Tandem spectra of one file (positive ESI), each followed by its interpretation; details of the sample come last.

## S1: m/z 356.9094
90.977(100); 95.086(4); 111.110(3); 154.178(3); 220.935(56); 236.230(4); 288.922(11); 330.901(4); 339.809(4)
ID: No confident match or formula. RT = 4.2 min

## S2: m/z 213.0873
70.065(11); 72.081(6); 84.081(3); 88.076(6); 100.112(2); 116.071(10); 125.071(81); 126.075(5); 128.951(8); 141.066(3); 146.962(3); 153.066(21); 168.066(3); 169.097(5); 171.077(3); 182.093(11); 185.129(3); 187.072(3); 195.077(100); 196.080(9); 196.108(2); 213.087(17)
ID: Ion C9H13N2O4+, likely [M+H]+ of C9H12N2O4; structure open. RT = 0.4 min.
Peak assignments: m/z 213.087 C9H13N2O4+ (precursor); m/z 195.077 C9H11N2O3+ (H2O lost); m/z 169.097 C8H13N2O2+ (CO2 lost); m/z 153.066 C7H9N2O2+ (C2H4O2 lost); m/z 125.071 C6H9N2O+ (C3H4O3 lost); m/z 116.071 C5H10NO2+ (C4H3NO2 lost); m/z 88.076 C4H10NO+; m/z 72.081 C4H10N+; m/z 70.065 C4H8N+
Ranked candidates for C9H12N2O4 [M+H]+: O=C(O)CC1NC(=O)C2CCCN2C1=O: 13%; not listed: 87%

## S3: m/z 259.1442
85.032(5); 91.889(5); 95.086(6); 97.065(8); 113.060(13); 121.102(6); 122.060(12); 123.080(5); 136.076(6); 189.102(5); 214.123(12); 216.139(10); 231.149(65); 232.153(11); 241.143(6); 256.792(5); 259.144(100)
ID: The ion is C15H19N2O2+. RT = 3.5 min.
Peak assignments: m/z 259.144 C15H19N2O2+ (precursor); m/z 231.149 C14H19N2O+ (CO lost); m/z 216.139 C14H18NO+ (HNCO lost); m/z 214.123 C14H16NO+ (CH3NO lost); m/z 189.102 C11H13N2O+ (C4H6O lost); m/z 136.076 C8H10NO+; m/z 123.080 C8H11O+; m/z 122.060 C7H8NO+; m/z 121.102 C9H13+; m/z 113.060 C6H9O2+; m/z 97.065 C6H9O+; m/z 95.086 C7H11+

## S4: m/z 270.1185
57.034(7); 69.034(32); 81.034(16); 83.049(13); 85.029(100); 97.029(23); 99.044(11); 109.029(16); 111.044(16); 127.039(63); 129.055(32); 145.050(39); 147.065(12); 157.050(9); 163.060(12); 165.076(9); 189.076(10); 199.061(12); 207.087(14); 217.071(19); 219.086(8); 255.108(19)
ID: Ion C9H20NO8+, likely [M+NH4]+ of C9H16O8; structure open. RT = 0.3 min.
Peak assignments: m/z 217.071 C9H13O6+ (2 H2O + NH3 lost); m/z 207.087 C8H15O6+ (CH5NO2 lost); m/z 199.061 C9H11O5+ (H9NO3 lost); m/z 189.076 C8H13O5+ (CH7NO3 lost); m/z 165.076 C6H13O5+; m/z 163.060 C6H11O5+; m/z 157.050 C7H9O4+; m/z 147.065 C6H11O4+; m/z 145.050 C6H9O4+; m/z 129.055 C6H9O3+; m/z 127.039 C6H7O3+; m/z 111.044 C6H7O2+; m/z 109.029 C6H5O2+; m/z 99.044 C5H7O2+; m/z 97.029 C5H5O2+; m/z 85.029 C4H5O2+; m/z 83.049 C5H7O+; m/z 81.034 C5H5O+; m/z 69.034 C4H5O+; m/z 57.034 C3H5O+

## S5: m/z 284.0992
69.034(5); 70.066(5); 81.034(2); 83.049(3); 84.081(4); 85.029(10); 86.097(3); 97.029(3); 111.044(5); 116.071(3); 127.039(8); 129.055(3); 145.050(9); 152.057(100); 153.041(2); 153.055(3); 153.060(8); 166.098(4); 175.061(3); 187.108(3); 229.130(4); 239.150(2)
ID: Ion C10H14N5O5+, likely [M+H]+ of C10H13N5O5; structure open. RT = 0.4 min.
Peak assignments: m/z 152.057 C5H6N5O+; m/z 145.050 C6H9O4+; m/z 127.039 C6H7O3+; m/z 111.044 C6H7O2+; m/z 85.029 C4H5O2+; m/z 70.066 C4H8N+; m/z 69.034 C4H5O+
Ranked candidates for C10H13N5O5 [M+H]+: Guanosine, Nc1nc2c(ncn2C2OC(CO)C(O)C2O)c(=O)[nH]1: 18%; Crotonoside, Nc1nc(O)nc2c1ncn2C1OC(CO)C(O)C1O: 4%; not listed: 78%

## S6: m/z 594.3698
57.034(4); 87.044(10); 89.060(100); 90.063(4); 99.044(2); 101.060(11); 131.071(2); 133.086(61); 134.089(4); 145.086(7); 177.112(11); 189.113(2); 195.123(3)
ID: Ion C25H56NO14+, likely [M+NH4]+ of C25H52O14; structure open. RT = 2.6 min.
Peak assignments: m/z 177.112 C8H17O4+; m/z 145.086 C7H13O3+; m/z 133.086 C6H13O3+; m/z 101.060 C5H9O2+; m/z 89.060 C4H9O2+; m/z 87.044 C4H7O2+; m/z 57.034 C3H5O+
Ranked candidates for C25H52O14 [M+NH4]+: OCCOCCOCCOCCOCCOCCOCC(O)COCCOCCOCCOCCOCCO (in silico): 7%; OCCOCCOCCOCCOCCOCCOCCOCCOCCOCCOCCOCC(O)CO (in silico): 5%; COC(O)COCCOCCOCCOCCOCCOCCOCCOCCOCCOCCOCCO: 4%; OCCOCCOCCOCCOCCOCCOCCOCC(O)COCCOCCOCCOCCO (in silico): 3%; not listed: 81%

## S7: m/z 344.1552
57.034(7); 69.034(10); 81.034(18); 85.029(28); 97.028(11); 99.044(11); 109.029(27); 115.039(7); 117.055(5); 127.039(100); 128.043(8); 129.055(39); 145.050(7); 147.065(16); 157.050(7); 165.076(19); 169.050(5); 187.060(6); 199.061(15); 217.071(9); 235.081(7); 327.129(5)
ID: Ion C12H26NO10+, likely [M+NH4]+ of C12H22O10; structure open. RT = 0.3 min.
Peak assignments: m/z 327.129 C12H23O10+ (NH3 lost); m/z 235.081 C9H15O7+; m/z 217.071 C9H13O6+; m/z 199.061 C9H11O5+; m/z 187.060 C8H11O5+; m/z 169.050 C8H9O4+; m/z 165.076 C6H13O5+; m/z 157.050 C7H9O4+; m/z 147.065 C6H11O4+; m/z 145.050 C6H9O4+; m/z 129.055 C6H9O3+; m/z 127.039 C6H7O3+; m/z 117.055 C5H9O3+; m/z 115.039 C5H7O3+; m/z 109.029 C6H5O2+; m/z 99.044 C5H7O2+; m/z 97.028 C5H5O2+; m/z 85.029 C4H5O2+; m/z 81.034 C5H5O+; m/z 69.034 C4H5O+; m/z 57.034 C3H5O+

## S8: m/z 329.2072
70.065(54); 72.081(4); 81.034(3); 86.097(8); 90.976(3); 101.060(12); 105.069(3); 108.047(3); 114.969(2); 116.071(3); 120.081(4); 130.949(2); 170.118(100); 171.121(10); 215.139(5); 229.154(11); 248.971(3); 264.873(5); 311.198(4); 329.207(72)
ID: Ion C16H29N2O5+, likely [M+H]+ of C16H28N2O5; structure open. Likely class: Carboxylic acids and derivatives. RT = 2.2 min.
Peak assignments: m/z 329.207 C16H29N2O5+ (precursor); m/z 229.154 C11H21N2O3+; m/z 215.139 C10H19N2O3+; m/z 170.118 C9H16NO2+; m/z 101.060 C5H9O2+; m/z 86.097 C5H12N+; m/z 72.081 C4H10N+; m/z 70.065 C4H8N+

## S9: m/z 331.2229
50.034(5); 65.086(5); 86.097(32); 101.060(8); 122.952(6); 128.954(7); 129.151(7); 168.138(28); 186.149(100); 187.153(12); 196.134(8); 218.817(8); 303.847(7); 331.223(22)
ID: Ion C16H31N2O5+, likely [M+H]+ of C16H30N2O5; structure open. Likely class: Carboxylic acids and derivatives. RT = 1.9 min.
Peak assignments: m/z 331.223 C16H31N2O5+ (precursor); m/z 196.134 C11H18NO2+; m/z 186.149 C10H20NO2+; m/z 168.138 C10H18NO+; m/z 101.060 C5H9O2+; m/z 86.097 C5H12N+

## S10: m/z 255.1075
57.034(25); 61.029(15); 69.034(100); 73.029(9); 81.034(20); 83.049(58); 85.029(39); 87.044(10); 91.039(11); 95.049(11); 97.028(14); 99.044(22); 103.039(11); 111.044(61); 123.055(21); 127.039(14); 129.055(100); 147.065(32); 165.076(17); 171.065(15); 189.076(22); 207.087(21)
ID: The ion is C9H19O8+. Co-elutes with S4, which gives this ion as a fragment: possibly formed in the source. RT = 0.3 min.
Peak assignments: m/z 207.087 C8H15O6+ (CH4O2 lost); m/z 189.076 C8H13O5+ (CH6O3 lost); m/z 171.065 C8H11O4+ (CH8O4 lost); m/z 165.076 C6H13O5+ (C3H6O3 lost); m/z 147.065 C6H11O4+; m/z 129.055 C6H9O3+; m/z 127.039 C6H7O3+; m/z 111.044 C6H7O2+; m/z 103.039 C4H7O3+; m/z 99.044 C5H7O2+; m/z 97.028 C5H5O2+; m/z 95.049 C6H7O+; m/z 91.039 C3H7O3+; m/z 87.044 C4H7O2+; m/z 85.029 C4H5O2+; m/z 83.049 C5H7O+; m/z 81.034 C5H5O+; m/z 73.029 C3H5O2+; m/z 69.034 C4H5O+; m/z 61.029 C2H5O2+; m/z 57.034 C3H5O+

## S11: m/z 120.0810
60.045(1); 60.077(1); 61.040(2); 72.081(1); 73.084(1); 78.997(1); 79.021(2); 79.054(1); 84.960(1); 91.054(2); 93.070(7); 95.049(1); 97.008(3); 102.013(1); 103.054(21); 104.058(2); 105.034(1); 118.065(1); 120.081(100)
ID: The ion is C8H10N+. RT = 0.5 min.
Peak assignments: m/z 120.081 C8H10N+ (precursor); m/z 103.054 C8H7+ (NH3 lost); m/z 93.070 C7H9+ (HCN lost); m/z 91.054 C7H7+ (CH3N lost)

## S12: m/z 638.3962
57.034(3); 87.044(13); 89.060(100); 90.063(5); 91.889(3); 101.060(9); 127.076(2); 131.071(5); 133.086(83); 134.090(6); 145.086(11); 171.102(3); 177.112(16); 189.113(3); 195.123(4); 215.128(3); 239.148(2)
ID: Ion C27H60NO15+, likely [M+NH4]+ of C27H56O15; structure open. Likely class: Glycerolipids. RT = 2.7 min.
Peak assignments: m/z 177.112 C8H17O4+; m/z 145.086 C7H13O3+; m/z 133.086 C6H13O3+; m/z 131.071 C6H11O3+; m/z 101.060 C5H9O2+; m/z 89.060 C4H9O2+; m/z 87.044 C4H7O2+
Ranked candidates for C27H56O15 [M+NH4]+: OCCOCCOCCOCCOCCOCCOCCOCCOCCOCCOCCOCOCCOCCO: 11%; OCCOCCOCCOCCOCCOCCOCC(O)COCCOCCOCCOCCOCCOCCO (in silico): 10%; not listed: 79%

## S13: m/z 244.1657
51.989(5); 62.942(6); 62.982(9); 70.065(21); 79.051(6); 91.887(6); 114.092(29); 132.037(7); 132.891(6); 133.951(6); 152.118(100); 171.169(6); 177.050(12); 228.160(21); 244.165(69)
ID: The ion is C11H22N3O3+. This ion alone may not settle the call. RT = 0.8 min.
Peak assignments: m/z 244.165 C11H22N3O3+ (precursor); m/z 152.118 C8H14N3+ (C3H8O3 lost); m/z 114.092 C6H12NO+; m/z 70.065 C4H8N+

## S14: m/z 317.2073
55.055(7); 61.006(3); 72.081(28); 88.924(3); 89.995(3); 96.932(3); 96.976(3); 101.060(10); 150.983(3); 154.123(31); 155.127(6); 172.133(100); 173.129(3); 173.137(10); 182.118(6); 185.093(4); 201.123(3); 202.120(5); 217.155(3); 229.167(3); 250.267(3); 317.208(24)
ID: Ion C15H29N2O5+, likely [M+H]+ of C15H28N2O5; structure open. Likely class: Carboxylic acids and derivatives. RT = 1.3 min.
Peak assignments: m/z 317.208 C15H29N2O5+ (precursor); m/z 182.118 C10H16NO2+; m/z 172.133 C9H18NO2+; m/z 154.123 C9H16NO+; m/z 101.060 C5H9O2+; m/z 72.081 C4H10N+; m/z 55.055 C4H7+
Ranked candidates for C15H28N2O5 [M+H]+: CCC(O)CC(=O)NC(C(=O)NC(C(=O)O)C(C)C)C(C)C (in silico): 12%; not listed: 88%

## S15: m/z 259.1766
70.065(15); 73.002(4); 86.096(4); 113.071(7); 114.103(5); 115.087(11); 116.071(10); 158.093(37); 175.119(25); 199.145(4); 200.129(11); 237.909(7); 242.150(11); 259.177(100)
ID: Level 3: C11H22N4O3 | [M+H]+ | Arg-C5:0 or isomer | CCCCC(=O)NC(CCCNC(=N)N)C(=O)O. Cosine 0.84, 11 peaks. RT = 0.8 min.
Peak assignments: m/z 259.177 C11H23N4O3+ (precursor); m/z 242.150 C11H20N3O3+ (NH3 lost); m/z 200.129 C10H18NO3+ (CH5N3 lost); m/z 199.145 C10H19N2O2+ (CH4N2O lost); m/z 175.119 C6H15N4O2+ (C5H8O lost); m/z 158.093 C6H12N3O2+; m/z 116.071 C5H10NO2+; m/z 115.087 C5H11N2O+; m/z 114.103 C5H12N3+; m/z 113.071 C5H9N2O+; m/z 86.096 C5H12N+; m/z 70.065 C4H8N+

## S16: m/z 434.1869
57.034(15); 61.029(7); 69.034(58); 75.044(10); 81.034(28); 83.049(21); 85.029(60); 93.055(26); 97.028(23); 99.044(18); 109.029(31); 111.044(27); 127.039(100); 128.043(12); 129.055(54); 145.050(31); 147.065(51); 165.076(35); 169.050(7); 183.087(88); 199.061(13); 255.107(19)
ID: Ion C15H32NO13+, likely [M+NH4]+ of C15H28O13; structure open. RT = 0.3 min.
Peak assignments: m/z 255.107 C9H19O8+; m/z 199.061 C9H11O5+; m/z 183.087 C6H15O6+; m/z 169.050 C8H9O4+; m/z 165.076 C6H13O5+; m/z 147.065 C6H11O4+; m/z 145.050 C6H9O4+; m/z 129.055 C6H9O3+; m/z 127.039 C6H7O3+; m/z 111.044 C6H7O2+; m/z 109.029 C6H5O2+; m/z 99.044 C5H7O2+; m/z 97.028 C5H5O2+; m/z 93.055 C3H9O3+; m/z 85.029 C4H5O2+; m/z 83.049 C5H7O+; m/z 81.034 C5H5O+; m/z 75.044 C3H7O2+; m/z 69.034 C4H5O+; m/z 61.029 C2H5O2+; m/z 57.034 C3H5O+

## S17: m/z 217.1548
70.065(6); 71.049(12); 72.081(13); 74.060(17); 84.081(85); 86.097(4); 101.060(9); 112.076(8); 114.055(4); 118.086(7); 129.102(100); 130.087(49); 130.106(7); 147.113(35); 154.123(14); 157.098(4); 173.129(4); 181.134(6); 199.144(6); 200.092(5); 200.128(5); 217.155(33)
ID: [M+H]+, C10H20N2O3, C(N)CCCC(NC(=O)CCC)C(=O)O, Lys-C4:0 [level 2] Ambiguous: C4:0 N-Acyl Lysine (CCCC(=O)NCCCCC(N)C(=O)O) fits too. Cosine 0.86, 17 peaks. RT = 0.4 min.
Peak assignments: m/z 217.155 C10H21N2O3+ (precursor); m/z 200.128 C10H18NO3+ (NH3 lost); m/z 199.144 C10H19N2O2+ (H2O lost); m/z 181.134 C10H17N2O+ (2 H2O lost); m/z 154.123 C9H16NO+ (CH5NO2 lost); m/z 147.113 C6H15N2O2+ (C4H6O lost); m/z 130.087 C6H12NO2+ (C4H9NO lost); m/z 129.102 C6H13N2O+ (C4H8O2 lost); m/z 112.076 C6H10NO+; m/z 86.097 C5H12N+; m/z 84.081 C5H10N+; m/z 74.060 C3H8NO+; m/z 72.081 C4H10N+; m/z 71.049 C4H7O+; m/z 70.065 C4H8N+

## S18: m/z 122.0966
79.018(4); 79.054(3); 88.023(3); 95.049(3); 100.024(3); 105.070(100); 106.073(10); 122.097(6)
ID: The ion is C8H12N+. RT = 0.7 min.
Peak assignments: m/z 122.097 C8H12N+ (precursor); m/z 105.070 C8H9+ (NH3 lost)

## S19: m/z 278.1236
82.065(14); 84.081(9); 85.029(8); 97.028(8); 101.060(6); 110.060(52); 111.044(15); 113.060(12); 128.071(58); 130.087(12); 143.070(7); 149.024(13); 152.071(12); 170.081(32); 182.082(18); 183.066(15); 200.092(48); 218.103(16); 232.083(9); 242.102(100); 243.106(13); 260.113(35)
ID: Ion C11H20NO7+, likely [M+H]+ of C11H19NO7; structure open. RT = 0.5 min.
Peak assignments: m/z 260.113 C11H18NO6+ (H2O lost); m/z 242.102 C11H16NO5+ (2 H2O lost); m/z 218.103 C9H16NO5+ (C2H4O2 lost); m/z 200.092 C9H14NO4+ (C2H6O3 lost); m/z 183.066 C9H11O4+ (C2H9NO3 lost); m/z 182.082 C9H12NO3+ (C2H8O4 lost); m/z 170.081 C8H12NO3+; m/z 152.071 C8H10NO2+; m/z 149.024 C8H5O3+; m/z 143.070 C7H11O3+; m/z 130.087 C6H12NO2+; m/z 128.071 C6H10NO2+; m/z 113.060 C6H9O2+; m/z 111.044 C6H7O2+; m/z 110.060 C6H8NO+; m/z 101.060 C5H9O2+; m/z 97.028 C5H5O2+; m/z 85.029 C4H5O2+; m/z 84.081 C5H10N+; m/z 82.065 C5H8N+

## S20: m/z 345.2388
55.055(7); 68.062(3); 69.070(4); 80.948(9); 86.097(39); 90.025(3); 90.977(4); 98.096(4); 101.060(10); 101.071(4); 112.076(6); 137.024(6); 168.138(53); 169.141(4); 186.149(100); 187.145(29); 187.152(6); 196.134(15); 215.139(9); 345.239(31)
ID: Ion C17H33N2O5+, likely [M+H]+ of C17H32N2O5; structure open. Likely class: Carboxylic acids and derivatives. RT = 2.5 min.
Peak assignments: m/z 345.239 C17H33N2O5+ (precursor); m/z 215.139 C10H19N2O3+; m/z 196.134 C11H18NO2+; m/z 187.145 C9H19N2O2+; m/z 186.149 C10H20NO2+; m/z 168.138 C10H18NO+; m/z 137.024 C7H5O3+; m/z 112.076 C6H10NO+; m/z 101.071 C4H9N2O+; m/z 101.060 C5H9O2+; m/z 86.097 C5H12N+; m/z 69.070 C5H9+; m/z 55.055 C4H7+

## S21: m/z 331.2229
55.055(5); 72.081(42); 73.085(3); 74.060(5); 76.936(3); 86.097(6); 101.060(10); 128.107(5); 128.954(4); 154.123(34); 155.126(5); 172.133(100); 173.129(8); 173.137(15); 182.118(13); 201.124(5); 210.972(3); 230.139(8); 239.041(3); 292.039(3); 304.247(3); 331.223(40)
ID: Ion C16H31N2O5+, likely [M+H]+ of C16H30N2O5; structure open. Likely class: Carboxylic acids and derivatives. RT = 2.3 min.
Peak assignments: m/z 331.223 C16H31N2O5+ (precursor); m/z 230.139 C11H20NO4+; m/z 201.124 C9H17N2O3+; m/z 182.118 C10H16NO2+; m/z 173.129 C8H17N2O2+; m/z 172.133 C9H18NO2+; m/z 154.123 C9H16NO+; m/z 128.107 C7H14NO+; m/z 101.060 C5H9O2+; m/z 86.097 C5H12N+; m/z 74.060 C3H8NO+; m/z 72.081 C4H10N+; m/z 55.055 C4H7+

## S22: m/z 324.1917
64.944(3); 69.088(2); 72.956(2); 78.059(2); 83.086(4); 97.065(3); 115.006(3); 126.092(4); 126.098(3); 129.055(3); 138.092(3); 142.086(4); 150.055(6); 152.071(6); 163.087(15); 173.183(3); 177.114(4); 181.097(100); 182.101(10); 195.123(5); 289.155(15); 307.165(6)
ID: The ion is C16H26N3O4+. RT = 2.4 min.
Peak assignments: m/z 307.165 C16H23N2O4+ (NH3 lost); m/z 289.155 C16H21N2O3+ (H2O + NH3 lost); m/z 181.097 C9H13N2O2+; m/z 163.087 C9H11N2O+; m/z 152.071 C8H10NO2+; m/z 150.055 C8H8NO2+

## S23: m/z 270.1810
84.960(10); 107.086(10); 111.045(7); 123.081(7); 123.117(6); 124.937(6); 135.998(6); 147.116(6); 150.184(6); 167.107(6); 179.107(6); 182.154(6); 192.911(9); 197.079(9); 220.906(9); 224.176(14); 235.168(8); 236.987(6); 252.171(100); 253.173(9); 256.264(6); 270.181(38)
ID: Best ion formula, uncertain: C13H24N3O3+. RT = 2.8 min.
Peak assignments: m/z 270.181 C13H24N3O3+ (precursor); m/z 252.171 C13H22N3O2+ (H2O lost); m/z 224.176 C12H22N3O+ (CH2O2 lost); m/z 182.154 C11H20NO+ (C2H4N2O2 lost); m/z 179.107 C11H15O2+ (C2H9N3O lost); m/z 167.107 C10H15O2+; m/z 147.116 C11H15+; m/z 123.117 C9H15+; m/z 123.081 C8H11O+; m/z 111.045 C6H7O2+; m/z 107.086 C8H11+

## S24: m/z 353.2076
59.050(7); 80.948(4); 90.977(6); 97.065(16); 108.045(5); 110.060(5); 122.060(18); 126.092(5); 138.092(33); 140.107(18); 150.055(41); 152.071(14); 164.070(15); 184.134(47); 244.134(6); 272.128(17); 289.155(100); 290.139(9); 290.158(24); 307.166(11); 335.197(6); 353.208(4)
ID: Best ion formula, uncertain: C18H29N2O5+. RT = 3.2 min.
Peak assignments: m/z 353.208 C18H29N2O5+ (precursor); m/z 335.197 C18H27N2O4+ (H2O lost); m/z 307.166 C16H23N2O4+ (C2H6O lost); m/z 290.139 C16H20NO4+ (C2H9NO lost); m/z 289.155 C16H21N2O3+ (C2H8O2 lost); m/z 272.128 C16H18NO3+ (C2H11NO2 lost); m/z 244.134 C15H18NO2+; m/z 184.134 C10H18NO2+; m/z 164.070 C9H10NO2+; m/z 152.071 C8H10NO2+; m/z 150.055 C8H8NO2+; m/z 140.107 C8H14NO+; m/z 138.092 C8H12NO+; m/z 126.092 C7H12NO+; m/z 122.060 C7H8NO+; m/z 110.060 C6H8NO+; m/z 108.045 C6H6NO+; m/z 97.065 C6H9O+; m/z 59.050 C3H7O+

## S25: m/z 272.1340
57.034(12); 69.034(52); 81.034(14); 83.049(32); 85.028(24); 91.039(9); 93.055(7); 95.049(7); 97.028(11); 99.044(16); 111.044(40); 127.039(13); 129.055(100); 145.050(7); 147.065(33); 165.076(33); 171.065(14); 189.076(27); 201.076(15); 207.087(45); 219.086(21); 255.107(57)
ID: Ion C9H22NO8+, likely [M+NH4]+ of C9H18O8; structure open. RT = 0.3 min.
Peak assignments: m/z 255.107 C9H19O8+ (NH3 lost); m/z 219.086 C9H15O6+ (2 H2O + NH3 lost); m/z 207.087 C8H15O6+ (CH7NO2 lost); m/z 201.076 C9H13O5+ (H9NO3 lost); m/z 189.076 C8H13O5+ (CH9NO3 lost); m/z 171.065 C8H11O4+; m/z 165.076 C6H13O5+; m/z 147.065 C6H11O4+; m/z 145.050 C6H9O4+; m/z 129.055 C6H9O3+; m/z 127.039 C6H7O3+; m/z 111.044 C6H7O2+; m/z 99.044 C5H7O2+; m/z 97.028 C5H5O2+; m/z 95.049 C6H7O+; m/z 93.055 C3H9O3+; m/z 91.039 C3H7O3+; m/z 85.028 C4H5O2+; m/z 83.049 C5H7O+; m/z 81.034 C5H5O+; m/z 69.034 C4H5O+; m/z 57.034 C3H5O+
